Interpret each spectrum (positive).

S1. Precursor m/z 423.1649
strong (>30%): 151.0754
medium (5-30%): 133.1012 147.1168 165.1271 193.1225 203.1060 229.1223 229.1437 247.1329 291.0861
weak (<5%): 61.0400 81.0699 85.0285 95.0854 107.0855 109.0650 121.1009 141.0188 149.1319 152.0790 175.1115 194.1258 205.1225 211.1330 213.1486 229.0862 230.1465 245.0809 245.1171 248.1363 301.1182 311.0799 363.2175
Ion formula C21H27O9+; adduct and structure open. Estimated probability 0.98. Retention time: 3.6 min.
Fragment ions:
291.0861: C15H15O6+
247.1329: C15H19O3+
245.1171: C15H17O3+
229.1437: C12H21O4+
229.1223: C15H17O2+
211.1330: C12H19O3+
205.1225: C13H17O2+
203.1060: C13H15O2+
193.1225: C12H17O2+
165.1271: C11H17O+
151.0754: C9H11O2+
147.1168: C11H15+
141.0188: C6H5O4+
133.1012: C10H13+
81.0699: C6H9+

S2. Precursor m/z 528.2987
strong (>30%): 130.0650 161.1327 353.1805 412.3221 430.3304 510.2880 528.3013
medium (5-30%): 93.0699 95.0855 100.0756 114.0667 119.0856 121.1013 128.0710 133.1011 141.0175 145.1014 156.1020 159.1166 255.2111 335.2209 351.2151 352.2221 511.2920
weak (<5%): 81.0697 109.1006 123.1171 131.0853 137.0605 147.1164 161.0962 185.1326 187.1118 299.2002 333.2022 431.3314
Likely formula C27H45NO7S ([M+H]+, ion C27H46NO7S+). Estimated probability 0.91. Retention time: 3.6 min.
Fragment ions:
528.3013: C27H46NO7S+ (precursor)
510.2880: C27H44NO6S+ (H2O lost)
430.3304: C27H44NO3+ (H2O4S lost)
335.2209: C20H31O4+
299.2002: C20H27O2+
255.2111: C19H27+
187.1118: C13H15O+
185.1326: C14H17+
161.1327: C12H17+
161.0962: C11H13O+
159.1166: C12H15+
156.1020: C8H14NO2+
147.1164: C11H15+
145.1014: C11H13+
141.0175: C6H5O4+
133.1011: C10H13+
131.0853: C10H11+
130.0650: C9H8N+
128.0710: C6H10NO2+
121.1013: C9H13+
119.0856: C9H11+
100.0756: C5H10NO+
95.0855: C7H11+
93.0699: C7H9+

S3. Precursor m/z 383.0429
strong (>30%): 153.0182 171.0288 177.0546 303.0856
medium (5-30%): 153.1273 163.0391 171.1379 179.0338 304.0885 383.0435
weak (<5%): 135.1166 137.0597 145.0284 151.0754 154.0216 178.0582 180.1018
Likely formula C16H14O9S ([M+H]+, ion C16H15O9S+). Estimated probability 0.99. Retention time: 3.6 min.
Chance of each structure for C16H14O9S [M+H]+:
hesperetin 3'-O-sulfate, COc1ccc(C2CC(=O)c3c(O)cc(O)cc3O2)cc1OS(=O)(=O)O: 0.08
Hesperetin 5-sulfate, COc1ccc(C2CC(=O)c3c(cc(O)cc3OS(=O)(=O)O)O2)cc1O: 0.03
COc1ccc(C=CC(=O)c2c(O)cc(O)cc2O)cc1OS(=O)(=O)O: 0.03
not listed: 0.86
Fragment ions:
383.0435: C16H15O9S+ (precursor)
303.0856: C16H15O6+ (SO3 lost)
179.0338: C9H7O4+
177.0546: C10H9O3+
171.0288: C7H7O5+
163.0391: C9H7O3+
153.0182: C7H5O4+

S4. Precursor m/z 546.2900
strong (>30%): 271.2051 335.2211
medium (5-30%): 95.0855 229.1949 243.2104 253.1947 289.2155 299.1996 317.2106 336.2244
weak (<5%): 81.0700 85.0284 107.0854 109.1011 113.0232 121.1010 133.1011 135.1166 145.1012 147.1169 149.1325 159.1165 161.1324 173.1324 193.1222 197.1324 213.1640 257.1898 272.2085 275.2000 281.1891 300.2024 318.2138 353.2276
Likely formula C26H40O11 ([M+NH4]+, ion C26H44NO11+). Estimated probability 0.99. Retention time: 3.6 min.
Fragment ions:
335.2211: C20H31O4+
317.2106: C20H29O3+
299.1996: C20H27O2+
289.2155: C19H29O2+
271.2051: C19H27O+
253.1947: C19H25+
243.2104: C18H27+
229.1949: C17H25+
193.1222: C12H17O2+
145.1012: C11H13+
95.0855: C7H11+

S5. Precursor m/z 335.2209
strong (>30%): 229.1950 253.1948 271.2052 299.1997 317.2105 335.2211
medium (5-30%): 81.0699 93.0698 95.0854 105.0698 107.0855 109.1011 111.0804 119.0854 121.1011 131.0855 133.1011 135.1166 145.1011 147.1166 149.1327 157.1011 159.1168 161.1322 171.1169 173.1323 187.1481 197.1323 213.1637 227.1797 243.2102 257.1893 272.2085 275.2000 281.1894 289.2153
Ion formula C20H31O4+; adduct and structure open. Estimated probability 1.00. Retention time: 3.6 min.
Fragment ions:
335.2211: C20H31O4+ (precursor)
317.2105: C20H29O3+ (H2O lost)
299.1997: C20H27O2+ (2 H2O lost)
289.2153: C19H29O2+ (CH2O2 lost)
281.1894: C20H25O+ (3 H2O lost)
275.2000: C18H27O2+ (C2H4O2 lost)
271.2052: C19H27O+ (CH2O2 + H2O lost)
257.1893: C18H25O+ (C2H6O3 lost)
253.1948: C19H25+ (CH6O4 lost)
243.2102: C18H27+ (C2H4O4 lost)
229.1950: C17H25+
227.1797: C17H23+
213.1637: C16H21+
187.1481: C14H19+
173.1323: C13H17+
171.1169: C13H15+
161.1322: C12H17+
159.1168: C12H15+
157.1011: C12H13+
149.1327: C11H17+
147.1166: C11H15+
145.1011: C11H13+
135.1166: C10H15+
133.1011: C10H13+
131.0855: C10H11+
121.1011: C9H13+
119.0854: C9H11+
111.0804: C7H11O+
109.1011: C8H13+
107.0855: C8H11+
105.0698: C8H9+
95.0854: C7H11+
93.0698: C7H9+
81.0699: C6H9+

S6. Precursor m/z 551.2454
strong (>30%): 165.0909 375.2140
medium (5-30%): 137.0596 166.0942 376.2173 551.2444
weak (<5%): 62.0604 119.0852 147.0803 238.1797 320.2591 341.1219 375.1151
Likely formula C26H40O11 ([M+Na]+, ion C26H40NaO11+). Another ion of the same compound would help confirm this. Estimated probability 0.92. Retention time: 3.6 min.
Fragment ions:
551.2444: C26H40NaO11+ (precursor)
375.2140: C20H32NaO5+
165.0909: C10H13O2+
137.0596: C8H9O2+
119.0852: C9H11+

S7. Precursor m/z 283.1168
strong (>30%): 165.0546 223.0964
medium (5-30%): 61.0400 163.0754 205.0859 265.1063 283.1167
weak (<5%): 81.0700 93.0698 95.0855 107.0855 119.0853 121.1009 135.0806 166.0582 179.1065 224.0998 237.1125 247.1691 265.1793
Best ion formula, uncertain: C14H19O6+. May be an in-source fragment. Estimated probability 0.84. Retention time: 3.7 min.
Fragment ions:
283.1167: C14H19O6+ (precursor)
265.1063: C14H17O5+ (H2O lost)
223.0964: C12H15O4+ (C2H4O2 lost)
205.0859: C12H13O3+ (C2H6O3 lost)
165.0546: C9H9O3+
163.0754: C10H11O2+

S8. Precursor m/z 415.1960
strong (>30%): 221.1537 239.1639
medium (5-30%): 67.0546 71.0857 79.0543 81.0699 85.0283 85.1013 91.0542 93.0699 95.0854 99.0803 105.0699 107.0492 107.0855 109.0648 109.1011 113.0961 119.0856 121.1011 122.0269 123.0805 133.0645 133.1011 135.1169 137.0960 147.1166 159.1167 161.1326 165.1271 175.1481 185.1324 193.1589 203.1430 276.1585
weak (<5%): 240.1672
Ion formula C20H31O9+; adduct and structure open. Estimated probability 1.00. Retention time: 3.7 min.
Fragment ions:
239.1639: C14H23O3+
221.1537: C14H21O2+
203.1430: C14H19O+
193.1589: C13H21O+
185.1324: C14H17+
175.1481: C13H19+
165.1271: C11H17O+
161.1326: C12H17+
159.1167: C12H15+
147.1166: C11H15+
137.0960: C9H13O+
135.1169: C10H15+
133.1011: C10H13+
133.0645: C9H9O+
123.0805: C8H11O+
121.1011: C9H13+
119.0856: C9H11+
113.0961: C7H13O+
109.1011: C8H13+
109.0648: C7H9O+
107.0855: C8H11+
107.0492: C7H7O+
105.0699: C8H9+
99.0803: C6H11O+
95.0854: C7H11+
93.0699: C7H9+
91.0542: C7H7+
85.1013: C6H13+
85.0283: C4H5O2+
81.0699: C6H9+
79.0543: C6H7+
71.0857: C5H11+
67.0546: C5H7+

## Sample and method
Sample origin: Homo sapiens
MS platform: Q Exactive
Method: C18 RP-UHPLC, positive mode, Q Exactive
Material: urine
Project: IIN - Seed Urine Data
Repository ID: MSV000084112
